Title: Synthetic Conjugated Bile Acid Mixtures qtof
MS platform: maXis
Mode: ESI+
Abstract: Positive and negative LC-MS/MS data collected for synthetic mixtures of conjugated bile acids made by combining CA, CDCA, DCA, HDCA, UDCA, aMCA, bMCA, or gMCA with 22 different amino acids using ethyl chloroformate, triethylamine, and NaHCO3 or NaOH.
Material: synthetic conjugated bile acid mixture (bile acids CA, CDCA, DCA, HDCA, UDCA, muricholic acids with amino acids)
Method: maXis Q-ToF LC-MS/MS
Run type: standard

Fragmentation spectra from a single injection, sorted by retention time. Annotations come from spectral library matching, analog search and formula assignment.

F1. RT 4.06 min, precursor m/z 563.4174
• 130.085   266
• 147.115   108
• 161.133   100 [C12H17+]
• 172.110   1311
• 173.114   137
• 189.135   164 [C7H17N4O2+]
• 229.157   88
• 321.258   96
• 339.272   198
• 340.276   87
• 468.348   106 [C30H46NO3+ loss of CH9N3O2]
• 503.384   102 [C30H51N2O4+ loss of CH4N2O]
• 504.367   128
• 510.371   456 [C31H48N3O3+ loss of 2 H2O + NH3]
• 511.368   106 [C30H47N4O3+ loss of CH8O2]
• 545.407   122 [C31H53N4O4+ loss of H2O]
• 546.394   96 [C31H52N3O5+ loss of NH3]
• 563.417   10000 [C31H55N4O5+ precursor]
Annotation: C31H55N4O5+; most likely C31H54N4O5 as [M+H]+. No structure assigned. Class: Steroids and steroid derivatives.
Ranked candidates for C31H54N4O5 [M+H]+: CC(CCC(=O)NC(CCCCNC(=N)N)C(=O)O)C1CCC2C3CC(O)C4CC(O)CCC4(C)C3CCC12C (in silico), p=7%; CC(CCC(=O)NC(CCCCNC(=N)N)C(=O)O)C1CCC2C3C(O)CC4CC(O)CCC4(C)C3CCC12C (in silico), p=6%; COC(=O)C(CCCNC(=N)N)NC(=O)CCC(C)C1CCC2C3C(O)CC4CC(O)CCC4(C)C3CCC12C (in silico), p=3%; none of these, p=84%

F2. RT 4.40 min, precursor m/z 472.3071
• 93.069   3193
• 107.087   2722 [C8H11+]
• 131.088   1877
• 133.102   4836 [C10H13+]
• 134.046   10000 [C4H8NO4+]
• 145.105   2371
• 147.111   1854
• 149.134   3052 [C11H17+]
• 159.118   2722 [C12H15+]
• 189.167   2253
• 201.167   6479
• 211.153   2277
• 213.168   2113
• 215.185   2651
• 216.182   2207
• 321.258   4060 [C24H33+]
• 339.270   6689
• 472.302   3850 [C28H42NO5+ precursor]
Annotation: Composition C28H42NO5+; not identified further. Class: Steroids and steroid derivatives.

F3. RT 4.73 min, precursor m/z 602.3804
• 93.043   286
• 110.071   8862
• 111.074   718
• 156.078   10000 [C6H10N3O2+]
• 157.080   844
• 184.112   501 [C13H14N+]
• 228.103   456 [C14H14NO2+]
• 448.333   286
• 494.339   1832 [C30H44N3O3+]
• 495.340   686
• 512.349   2988 [C30H46N3O4+ loss of C3H6O3]
• 513.352   963
• 522.370   342
• 530.365   285
• 531.368   399
• 584.372   714 [C33H50N3O6+ loss of H2O]
• 585.370   415
• 602.382   2852 [C33H52N3O7+ precursor]
Annotation: C33H52N3O7+; most likely C33H51N3O7 as [M+H]+. No structure assigned. Class: Steroids and steroid derivatives.

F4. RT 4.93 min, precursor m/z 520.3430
• 93.068   1394
• 107.086   1449 [C8H11+]
• 135.117   1478 [C10H15+]
• 136.076   9468 [C8H10NO+]
• 145.100   1443
• 147.116   1810
• 159.117   1183 [C12H15+]
• 161.134   1780
• 165.056   7817 [C9H9O3+]
• 175.148   2142
• 177.129   2179
• 182.083   10000
• 183.087   1382
• 201.166   2408 [C15H21+]
• 215.182   2866
• 321.257   2649 [C24H33+]
• 322.263   1310
• 339.271   3289
Annotation: Formula only (level 4): ion C33H46NO4+; adduct uncertain.

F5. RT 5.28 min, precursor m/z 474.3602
• 107.084   1683
• 118.086   10000 [C5H12NO2+]
• 119.085   1527 [C9H11+]
• 133.101   1770 [C10H13+]
• 147.115   1688
• 159.118   1550 [C12H15+]
• 161.135   2561
• 175.149   1776 [C13H19+]
• 187.150   1556 [C14H19+]
• 200.131   2920
• 201.166   3533
• 213.167   1781
• 215.181   3037 [C16H23+]
• 254.206   1874
• 321.259   4888
• 339.271   6528
• 340.273   1880
• 456.349   4343 [C29H46NO3+ loss of H2O]
Annotation: [M+H-H2O]+ of Val-UDCA (C29H49NO5); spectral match. C1(O)CC2CC(O)CCC2(C)C2CCC3(C)C(C(C)CCC(=O)NC(C(=O)O)C(C)C)CCC3C12 Alternative with the same formula: Val-HDCA (CC(C)C(NC(=O)CCC(C)C1CCC2C3CC(O)C4CC(O)CCC4(C)C3CCC12C)C(=O)O).

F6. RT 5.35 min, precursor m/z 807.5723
• 357.280   1255
• 358.286   443
• 415.284   10000 [C24H40NaO4+]
• 416.287   2247
• 417.292   559
• 431.249   467
• 433.297   323
• 449.257   417 [C25H37O7+]
• 787.516   238
Annotation: Composition C48H80NaO8+; not identified further. Class: Steroids and steroid derivatives.

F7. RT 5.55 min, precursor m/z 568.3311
• 147.117   577 [C11H15+]
• 148.044   2878 [C5H10NO2S+]
• 149.133   503 [C11H17+]
• 159.120   524 [C9H19S+]
• 175.150   522
• 177.023   623
• 194.050   10000 [C6H12NO4S+]
• 195.053   796
• 196.050   508
• 201.165   551 [C15H21+]
• 215.181   475 [C16H23+]
• 276.091   441 [C11H18NO5S+]
• 321.260   1786 [C24H33+]
• 322.265   430
• 339.270   2742
• 340.272   509
• 532.310   1409 [C30H46NO5S+ loss of 2 H2O]
• 533.311   515
Annotation: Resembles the [M+H]+ spectrum of Met-CDCA (CSCCC(NC(=O)CCC(C)C1CCC2C3C(O)CC4CC(O)CCC4(C)C3CCC12C)C(=O)O, m/z 524.3404); the precursor differs by +CO2. That gives C30H49NO7S ([M+H]+). Most simply a carboxyl group added, position undetermined. The scaffold is a hypothesis.

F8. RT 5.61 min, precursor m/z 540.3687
• 120.081   8765 [C8H10N+]
• 121.084   585
• 121.100   575
• 149.133   980 [C11H17+]
• 161.134   728 [C12H17+]
• 166.087   10000 [C9H12NO2+]
• 167.091   1232
• 175.152   630
• 177.129   556
• 201.165   1208 [C15H21+]
• 215.182   844
• 225.166   680 [C17H21+]
• 248.129   680 [C14H18NO3+]
• 321.260   1545 [C24H33+]
• 339.270   2939
• 340.273   620
• 504.349   1337 [C33H46NO3+ loss of 2 H2O]
• 505.350   692
Annotation: Phe-DCA, CC(CCC(=O)NC(Cc1ccccc1)C(=O)O)C1CCC2C3CCC4CC(O)CCC4(C)C3CC(O)C12C or a close isomer (C33H49NO5, [M+H]+). Class: Steroids and steroid derivatives.
Ranked candidates for C33H49NO5 [M+H]+: Phe-DCA, CC(CCC(=O)NC(Cc1ccccc1)C(=O)O)C1CCC2C3CCC4CC(O)CCC4(C)C3CC(O)C12C, p=36%; Phenylalanine conjugated chenodeoxycholic acid, CC(CCC(=O)NC(Cc1ccccc1)C(=O)O)C1CCC2C3C(O)CC4CC(O)CCC4(C)C3CCC12C, p=4%; none of these, p=60%

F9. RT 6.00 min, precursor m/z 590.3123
• 182.043   155 [C6H9NNaO4+]
• 216.032   3596 [C6H11NNaO4S+]
• 217.034   396
• 218.034   181
• 234.041   110
• 472.287   712 [C26H43NNaO3S+]
• 473.294   211
• 474.282   79
• 572.308   435
• 573.305   199
• 590.312   10000 [C30H49NNaO7S+ precursor]
Annotation: C30H49NNaO7S+; most likely C30H49NO7S as [M+Na]+. No structure assigned.

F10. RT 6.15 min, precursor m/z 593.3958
• 132.079   924
• 159.093   2961
• 160.077   1454 [C10H10NO+]
• 175.147   317
• 199.149   349
• 202.088   10000 [C12H12NO2+]
• 203.088   2004
• 216.036   963
• 219.117   3994 [C17H15+]
• 220.119   814
• 291.159   349
• 321.260   491 [C24H33+]
• 339.270   847
• 533.383   310
• 534.371   381
• 557.383   439
• 590.311   2081
• 591.315   970
Annotation: C36H53N2O5+; most likely C36H52N2O5 as [M+H]+. No structure assigned.
Ranked candidates for C36H52N2O5 [M+H]+: COC(=O)C(Cc1c[nH]c2ccccc12)NC(=O)CCC(C)C1CCC2C3C(O)CC4CC(O)CCC4(C)C3CCC12C, p=26%; COC(=O)C(Cc1c[nH]c2ccccc12)NC(=O)CCC(C)C1CCC2C3CCC4CC(O)CCC4(C)C3CC(O)C12C, p=19%; COC(=O)C(Cc1c[nH]c2ccccc12)NC(=O)CCC(C)C1CCC2C3CC(O)C4CC(O)CCC4(C)C3CCC12C (in silico), p=3%; none of these, p=52%

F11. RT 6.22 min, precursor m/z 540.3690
• 107.083   1005
• 120.081   6162 [C8H10N+]
• 121.084   896
• 121.102   867 [C9H13+]
• 133.102   758 [C10H13+]
• 159.117   792 [C12H15+]
• 161.134   1422
• 166.087   10000 [C9H12NO2+]
• 167.091   1398
• 177.130   924
• 201.165   1365 [C15H21+]
• 213.164   811 [C16H21+]
• 215.180   1246 [C16H23+]
• 321.262   1085
• 339.270   2417
• 340.270   967
• 504.350   2090 [C33H46NO3+ loss of 2 H2O]
• 505.352   1090
Annotation: Phe-DCA, CC(CCC(=O)NC(Cc1ccccc1)C(=O)O)C1CCC2C3CCC4CC(O)CCC4(C)C3CC(O)C12C or a close isomer (C33H49NO5, [M+H]+).
Ranked candidates for C33H49NO5 [M+H]+: Phe-DCA, CC(CCC(=O)NC(Cc1ccccc1)C(=O)O)C1CCC2C3CCC4CC(O)CCC4(C)C3CC(O)C12C, p=49%; Phenylalanine conjugated chenodeoxycholic acid, CC(CCC(=O)NC(Cc1ccccc1)C(=O)O)C1CCC2C3C(O)CC4CC(O)CCC4(C)C3CCC12C, p=4%; none of these, p=47%

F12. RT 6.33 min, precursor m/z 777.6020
• 81.069   645
• 115.075   1432 [C6H11O2+]
• 161.131   1182
• 175.144   850
• 201.164   1808 [C15H21+]
• 209.156   681
• 215.182   1281
• 229.199   618
• 235.172   627
• 249.186   1065 [C16H25O2+]
• 261.190   725
• 289.219   859 [C19H29O2+]
• 321.265   1191 [C17H37O5+]
• 339.271   671
• 340.273   743
• 371.296   10000 [C25H39O2+]
• 372.301   3401
• 373.299   725
Annotation: Composition C50H81O6+; not identified further.
